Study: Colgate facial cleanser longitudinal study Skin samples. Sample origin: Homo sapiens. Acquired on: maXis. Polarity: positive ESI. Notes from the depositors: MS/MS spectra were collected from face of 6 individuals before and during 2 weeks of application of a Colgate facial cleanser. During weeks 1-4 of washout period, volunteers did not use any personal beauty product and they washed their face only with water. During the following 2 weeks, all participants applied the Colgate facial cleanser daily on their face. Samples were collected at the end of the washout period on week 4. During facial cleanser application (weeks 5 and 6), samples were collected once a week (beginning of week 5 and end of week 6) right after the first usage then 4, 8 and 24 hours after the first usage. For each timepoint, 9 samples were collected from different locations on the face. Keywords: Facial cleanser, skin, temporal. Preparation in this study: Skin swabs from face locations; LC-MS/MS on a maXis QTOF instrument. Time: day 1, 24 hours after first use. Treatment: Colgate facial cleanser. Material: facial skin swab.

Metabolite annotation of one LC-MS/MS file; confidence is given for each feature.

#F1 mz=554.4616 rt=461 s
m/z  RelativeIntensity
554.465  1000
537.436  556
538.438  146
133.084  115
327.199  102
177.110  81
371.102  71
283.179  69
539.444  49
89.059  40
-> Ion formula C29H64NO8+; adduct and structure open. Another ion of the same compound would help confirm this.
Peak formulas, by exact mass: 327.199 C14H31O8+; 537.436 C29H61O8+ loss of NH3; 554.465 C29H64NO8+ (precursor)

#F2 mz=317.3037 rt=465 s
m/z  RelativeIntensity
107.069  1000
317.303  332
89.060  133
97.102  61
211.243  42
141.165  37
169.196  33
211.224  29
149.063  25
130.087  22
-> C19H41O3+; most likely C19H40O3 as [M+H]+. No structure assigned.
Peak formulas, by exact mass: 97.102 C7H13+; 107.069 C4H11O3+; 211.243 C15H31+; 317.303 C19H41O3+ (precursor)
Structure candidates for C19H40O3 [M+H]+, most likely first: 2-(2-pentadecoxyethoxy)ethanol, CCCCCCCCCCCCCCCOCCOCCO 50%; 2-[2-(3,7,11-trimethyldodecoxy)ethoxy]ethanol, CC(C)CCCC(C)CCCC(C)CCOCCOCCO 4%; other 46%

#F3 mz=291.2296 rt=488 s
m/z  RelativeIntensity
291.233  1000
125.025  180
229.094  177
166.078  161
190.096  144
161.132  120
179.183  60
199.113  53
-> No annotation.

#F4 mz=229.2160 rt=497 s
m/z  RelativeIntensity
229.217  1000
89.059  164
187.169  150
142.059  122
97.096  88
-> Ion formula C14H29O2+; adduct and structure open. Possibly formed in the source.
Peak formulas, by exact mass: 187.169 C11H23O2+ loss of C3H6; 229.217 C14H29O2+ (precursor)

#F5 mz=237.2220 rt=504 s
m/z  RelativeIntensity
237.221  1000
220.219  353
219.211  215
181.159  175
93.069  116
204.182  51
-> Ion formula C16H29O+; adduct and structure open.
Peak formulas, by exact mass: 93.069 C7H9+; 181.159 C12H21O+ loss of C4H8; 219.211 C16H27+ loss of H2O; 237.221 C16H29O+ (precursor)

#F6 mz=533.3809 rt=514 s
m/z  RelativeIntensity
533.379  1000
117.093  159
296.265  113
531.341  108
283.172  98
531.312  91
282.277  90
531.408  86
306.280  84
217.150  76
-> No annotation.

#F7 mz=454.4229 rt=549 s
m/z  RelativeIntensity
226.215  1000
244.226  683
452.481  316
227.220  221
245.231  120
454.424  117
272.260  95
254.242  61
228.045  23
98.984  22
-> C28H56NO3+; most likely C28H55NO3 as [M+H]+. No structure assigned. Class: Fatty Acyls.
Peak formulas, by exact mass: 226.215 C14H28NO+; 244.226 C14H30NO2+; 272.260 C16H34NO2+; 454.424 C28H56NO3+ (precursor)
Structure candidates for C28H55NO3 [M+H]+, most likely first: CCCCCCCCCCCCCC(=O)OCCNC(=O)CCCCCCCCCCC (in silico) 16%; N-dodecanoyl-N-(2-hydroxyethyl)tetradecanamide, CCCCCCCCCCCCCC(=O)N(CCO)C(=O)CCCCCCCCCCC 4%; other 80%

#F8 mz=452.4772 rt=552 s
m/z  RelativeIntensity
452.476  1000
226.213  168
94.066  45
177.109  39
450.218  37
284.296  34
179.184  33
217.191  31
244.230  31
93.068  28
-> No confident match or formula.

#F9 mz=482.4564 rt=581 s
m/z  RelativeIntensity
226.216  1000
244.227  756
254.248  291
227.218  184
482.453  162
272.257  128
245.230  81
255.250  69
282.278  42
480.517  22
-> C30H60NO3+; most likely C30H59NO3 as [M+H]+. No structure assigned. Class: Fatty Acyls.
Peak formulas, by exact mass: 226.216 C14H28NO+; 244.227 C14H30NO2+; 254.248 C16H32NO+; 272.257 C16H34NO2+; 282.278 C18H36NO+; 482.453 C30H60NO3+ (precursor)
Structure candidates for C30H59NO3 [M+H]+, most likely first: CCCCCCCCCCCCCCCC(=O)OCCNC(=O)CCCCCCCCCCC (in silico) 16%; other 84%
